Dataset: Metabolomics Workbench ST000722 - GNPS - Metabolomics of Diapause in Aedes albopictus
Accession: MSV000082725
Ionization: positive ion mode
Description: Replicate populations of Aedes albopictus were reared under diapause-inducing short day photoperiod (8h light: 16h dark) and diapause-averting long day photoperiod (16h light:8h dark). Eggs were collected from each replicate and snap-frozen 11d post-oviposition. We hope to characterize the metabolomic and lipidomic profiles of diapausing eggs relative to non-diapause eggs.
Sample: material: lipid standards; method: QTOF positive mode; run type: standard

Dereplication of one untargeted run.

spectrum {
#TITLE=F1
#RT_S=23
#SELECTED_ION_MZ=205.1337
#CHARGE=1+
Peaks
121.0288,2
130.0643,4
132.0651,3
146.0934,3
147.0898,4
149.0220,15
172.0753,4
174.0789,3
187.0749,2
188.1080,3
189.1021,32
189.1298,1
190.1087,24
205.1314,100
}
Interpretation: Ion formula C12H17N2O+; adduct and structure open. Estimated probability 0.97.
Peak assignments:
205.1314: precursor
189.1021: C11H13N2O+ loss of CH4
188.1080: C12H14NO+ loss of NH3
130.0643: C9H8N+ loss of C3H9NO

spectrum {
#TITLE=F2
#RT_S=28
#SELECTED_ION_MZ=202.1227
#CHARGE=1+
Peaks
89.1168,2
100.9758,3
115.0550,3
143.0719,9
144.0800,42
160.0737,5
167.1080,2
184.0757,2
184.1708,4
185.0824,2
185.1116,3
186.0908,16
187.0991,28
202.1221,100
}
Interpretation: Ion formula C13H16NO+; adduct and structure open. Estimated probability 0.95.
Peak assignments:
202.1221: precursor
186.0908: C12H12NO+ loss of CH4
144.0800: C10H10N+ loss of C3H6O
115.0550: C9H7+ loss of C4H9NO

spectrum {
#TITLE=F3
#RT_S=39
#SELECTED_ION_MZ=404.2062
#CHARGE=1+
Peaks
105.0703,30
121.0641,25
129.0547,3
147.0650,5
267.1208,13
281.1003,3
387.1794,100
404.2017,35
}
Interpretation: C22H30NO6+; most likely C22H26O6 as [M+NH4]+. No structure assigned. Estimated probability 0.99.
Peak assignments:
404.2017: precursor
387.1794: C22H27O6+ loss of NH3
267.1208: C14H19O5+
147.0650: C6H11O4+
121.0641: C8H9O+
105.0703: C8H9+
Chance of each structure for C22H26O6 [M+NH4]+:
Cc1ccc(C2OC3COC(c4ccc(C)cc4)OC3C(C(O)CO)O2)cc1 47%
Cc1cccc(C2OC3COC(c4cccc(C)c4)OC3C(C(O)CO)O2)c1 6%
Cc1ccccc1C1OC2COC(c3ccccc3C)OC2C(C(O)CO)O1 5%
Cc1ccc(C2OCC(C3OC(c4ccc(C)cc4)OC3C(O)CO)O2)cc1 4%
none of these 38%

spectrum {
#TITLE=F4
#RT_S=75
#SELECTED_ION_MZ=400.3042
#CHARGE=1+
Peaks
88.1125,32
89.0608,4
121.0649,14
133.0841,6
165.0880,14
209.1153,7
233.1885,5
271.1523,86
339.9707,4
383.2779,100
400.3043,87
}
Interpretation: Ion formula C22H42NO5+; adduct and structure open. Class: Benzene and substituted derivatives. Estimated probability 1.00.
Peak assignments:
400.3043: precursor
383.2779: C22H39O5+ loss of NH3
271.1523: C14H23O5+
209.1153: C12H17O3+
121.0649: C8H9O+

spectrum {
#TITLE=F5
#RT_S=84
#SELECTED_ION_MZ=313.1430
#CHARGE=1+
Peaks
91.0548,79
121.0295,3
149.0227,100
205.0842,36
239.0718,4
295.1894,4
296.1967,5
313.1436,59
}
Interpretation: Ion formula C19H21O4+; adduct and structure open. Class: Benzene and substituted derivatives. Possibly formed in the source. Estimated probability 1.00.
Peak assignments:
313.1436: precursor
239.0718: C15H11O3+ loss of C4H10O
205.0842: C12H13O3+
149.0227: C8H5O3+
91.0548: C7H7+
